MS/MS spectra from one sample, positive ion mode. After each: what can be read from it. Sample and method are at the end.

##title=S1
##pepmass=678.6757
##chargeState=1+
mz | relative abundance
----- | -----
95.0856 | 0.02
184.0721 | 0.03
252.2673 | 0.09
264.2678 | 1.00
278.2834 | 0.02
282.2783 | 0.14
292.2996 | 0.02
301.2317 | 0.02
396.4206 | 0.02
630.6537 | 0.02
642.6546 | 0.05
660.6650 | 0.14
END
Head-group and chain ions give ceramide: Cer 18:1;O2/26:0, C44H87NO3, [M+H]+. Eluted at 15.1 min. Collision energy 25.
Peak formulas, by exact mass: 642.6546 = C44H84NO+ (loss of 2 H2O); 660.6650 = C44H86NO2+ (loss of H2O)

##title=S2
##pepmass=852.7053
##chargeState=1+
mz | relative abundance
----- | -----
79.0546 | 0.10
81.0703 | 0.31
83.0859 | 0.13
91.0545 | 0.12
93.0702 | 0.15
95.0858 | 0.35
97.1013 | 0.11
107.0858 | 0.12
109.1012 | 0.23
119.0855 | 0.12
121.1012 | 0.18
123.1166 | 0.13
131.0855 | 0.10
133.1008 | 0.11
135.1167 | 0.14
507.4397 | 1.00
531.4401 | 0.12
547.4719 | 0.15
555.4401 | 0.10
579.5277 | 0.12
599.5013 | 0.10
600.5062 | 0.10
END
C54H94NO6+; most likely C54H90O6 as [M+NH4]+. No structure assigned. Class: Glycerolipids. Estimated probability 0.93. Eluted at 15.0 min. Collision energy 25.
Peak formulas, by exact mass: 79.0546 = C6H7+; 81.0703 = C6H9+; 83.0859 = C6H11+; 91.0545 = C7H7+; 93.0702 = C7H9+; 95.0858 = C7H11+; 97.1013 = C7H13+; 107.0858 = C8H11+; 109.1012 = C8H13+; 119.0855 = C9H11+; 121.1012 = C9H13+; 123.1166 = C9H15+; 131.0855 = C10H11+; 133.1008 = C10H13+; 135.1167 = C10H15+; 507.4397 = C32H59O4+; 531.4401 = C34H59O4+; 547.4719 = C35H63O4+; 555.4401 = C36H59O4+

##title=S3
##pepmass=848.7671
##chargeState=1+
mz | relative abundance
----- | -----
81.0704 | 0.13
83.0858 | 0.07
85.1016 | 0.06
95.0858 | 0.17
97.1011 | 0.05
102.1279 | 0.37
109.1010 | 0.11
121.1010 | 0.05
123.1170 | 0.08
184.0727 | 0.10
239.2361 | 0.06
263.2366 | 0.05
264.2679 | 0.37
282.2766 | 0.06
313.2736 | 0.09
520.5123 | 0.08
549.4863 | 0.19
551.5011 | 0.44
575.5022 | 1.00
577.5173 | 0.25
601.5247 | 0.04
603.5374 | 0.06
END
Composition C53H102NO6+; not identified further. Class: Glycerolipids. Estimated probability 0.98. Eluted at 15.1 min. Collision energy 25.
Peak formulas, by exact mass: 81.0704 = C6H9+; 83.0858 = C6H11+; 85.1016 = C6H13+; 95.0858 = C7H11+; 97.1011 = C7H13+; 109.1010 = C8H13+; 121.1010 = C9H13+; 123.1170 = C9H15+; 263.2366 = C18H31O+; 313.2736 = C19H37O3+; 520.5123 = C34H66NO2+; 575.5022 = C37H67O4+; 603.5374 = C39H71O4+

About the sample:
Mass spectrometer: Thermo Q Exactive Plus Orbitrap
Run type: pooled QC
Method: positive mode, reversed phase C18
Sample: material: Liver; chromatography: Reversed phase; ACQUITY UPLC CSH C18 (100 x 2.1mm,1.7um)
Title: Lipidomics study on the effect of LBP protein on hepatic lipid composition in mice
